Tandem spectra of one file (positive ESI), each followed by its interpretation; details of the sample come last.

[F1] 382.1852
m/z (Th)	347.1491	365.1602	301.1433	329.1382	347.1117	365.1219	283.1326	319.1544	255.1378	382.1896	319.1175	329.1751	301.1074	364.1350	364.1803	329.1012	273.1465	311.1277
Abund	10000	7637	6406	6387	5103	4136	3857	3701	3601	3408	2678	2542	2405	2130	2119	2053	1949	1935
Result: Ion C19H28NO7+, likely [M+NH4]+ of C19H24O7; structure open. (p = 0.95). Observed at 4.7 min.

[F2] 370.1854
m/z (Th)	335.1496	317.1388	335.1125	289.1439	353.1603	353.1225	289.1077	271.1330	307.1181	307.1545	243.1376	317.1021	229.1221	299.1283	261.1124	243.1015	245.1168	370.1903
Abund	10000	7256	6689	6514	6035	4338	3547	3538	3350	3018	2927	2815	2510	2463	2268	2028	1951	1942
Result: Ion C18H28NO7+, likely [M+NH4]+ of C18H24O7; structure open. (p = 0.99). Observed at 4.8 min.

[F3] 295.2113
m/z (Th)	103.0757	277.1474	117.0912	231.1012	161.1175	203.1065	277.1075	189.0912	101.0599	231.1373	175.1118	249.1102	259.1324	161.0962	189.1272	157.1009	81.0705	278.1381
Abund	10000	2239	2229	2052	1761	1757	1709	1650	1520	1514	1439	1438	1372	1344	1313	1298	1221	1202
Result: Ion C14H31O6+, likely [M+H]+ of C14H30O6; structure open. (p = 0.93). Observed at 4.8 min.

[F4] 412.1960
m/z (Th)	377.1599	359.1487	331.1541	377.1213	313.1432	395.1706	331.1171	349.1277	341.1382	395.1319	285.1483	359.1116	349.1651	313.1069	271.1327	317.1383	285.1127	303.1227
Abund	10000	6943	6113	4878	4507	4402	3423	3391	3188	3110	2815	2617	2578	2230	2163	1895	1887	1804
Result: Ion C20H30NO8+, likely [M+NH4]+ of C20H26O8; structure open. (p = 0.99). Observed at 4.8 min.

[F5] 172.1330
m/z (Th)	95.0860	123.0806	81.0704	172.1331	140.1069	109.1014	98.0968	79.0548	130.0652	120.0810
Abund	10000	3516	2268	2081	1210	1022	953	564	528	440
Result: Composition C9H18NO2+; not identified further. (p = 0.97). Observed at 4.8 min.

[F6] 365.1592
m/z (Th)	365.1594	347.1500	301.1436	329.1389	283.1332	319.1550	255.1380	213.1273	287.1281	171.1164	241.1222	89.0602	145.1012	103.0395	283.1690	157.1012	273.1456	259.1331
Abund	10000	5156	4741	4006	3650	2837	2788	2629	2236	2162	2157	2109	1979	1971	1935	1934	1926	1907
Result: Composition C19H25O7+; not identified further. (p = 1.00). Observed at 4.9 min.

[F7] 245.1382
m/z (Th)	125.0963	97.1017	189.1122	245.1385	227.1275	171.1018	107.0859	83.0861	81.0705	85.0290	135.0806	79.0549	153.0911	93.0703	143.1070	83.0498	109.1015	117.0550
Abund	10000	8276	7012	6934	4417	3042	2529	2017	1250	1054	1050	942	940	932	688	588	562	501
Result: Composition C12H21O5+; not identified further. (p = 0.99). Observed at 4.9 min.

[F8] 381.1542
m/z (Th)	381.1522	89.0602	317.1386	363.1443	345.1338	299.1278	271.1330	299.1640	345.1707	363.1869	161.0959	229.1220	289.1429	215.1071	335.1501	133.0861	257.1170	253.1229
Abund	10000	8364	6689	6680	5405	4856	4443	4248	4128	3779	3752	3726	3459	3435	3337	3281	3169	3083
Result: Not annotated. Observed at 5.0 min.

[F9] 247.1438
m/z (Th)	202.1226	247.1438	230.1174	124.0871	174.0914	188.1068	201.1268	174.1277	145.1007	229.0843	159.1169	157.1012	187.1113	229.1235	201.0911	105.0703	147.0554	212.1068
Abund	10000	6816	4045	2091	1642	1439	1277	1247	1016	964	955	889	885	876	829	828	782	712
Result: Composition C14H19N2O2+; not identified further. (p = 1.00). Observed at 5.0 min.

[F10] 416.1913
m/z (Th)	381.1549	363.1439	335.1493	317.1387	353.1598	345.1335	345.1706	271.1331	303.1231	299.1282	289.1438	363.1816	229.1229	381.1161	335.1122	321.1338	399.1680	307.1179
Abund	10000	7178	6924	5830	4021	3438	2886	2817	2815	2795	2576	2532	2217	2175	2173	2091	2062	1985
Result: Ion C19H30NO9+, likely [M+NH4]+ of C19H26O9; structure open. (p = 0.90). Observed at 5.0 min.

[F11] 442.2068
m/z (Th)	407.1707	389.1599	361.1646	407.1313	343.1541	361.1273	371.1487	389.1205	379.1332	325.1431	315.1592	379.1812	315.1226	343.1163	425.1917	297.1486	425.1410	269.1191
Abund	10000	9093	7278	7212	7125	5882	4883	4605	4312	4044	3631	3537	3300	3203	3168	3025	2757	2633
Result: Ion C21H32NO9+, likely [M+NH4]+ of C21H28O9; structure open. (p = 0.97). Observed at 5.0 min.

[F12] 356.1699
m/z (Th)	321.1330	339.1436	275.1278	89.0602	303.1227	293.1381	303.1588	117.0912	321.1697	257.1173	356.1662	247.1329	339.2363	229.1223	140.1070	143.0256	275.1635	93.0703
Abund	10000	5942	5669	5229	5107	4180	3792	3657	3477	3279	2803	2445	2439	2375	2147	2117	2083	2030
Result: Composition C17H26NO7+; not identified further. (p = 0.99). Observed at 5.1 min.

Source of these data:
Source given for the study: environmental samples
MS platform: Q Exactive
Study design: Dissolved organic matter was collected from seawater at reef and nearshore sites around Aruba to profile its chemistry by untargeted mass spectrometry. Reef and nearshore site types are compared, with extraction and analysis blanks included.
Extract: solid phase extraction (PPL), methanol elution
Material: seawater dissolved organic matter
Setting: reef
Method: C18 reverse phase, Q Exactive
Depth (m): 10
Title: DOM samples from Aruba 2019
Keywords: dissolved organic matter
Accession: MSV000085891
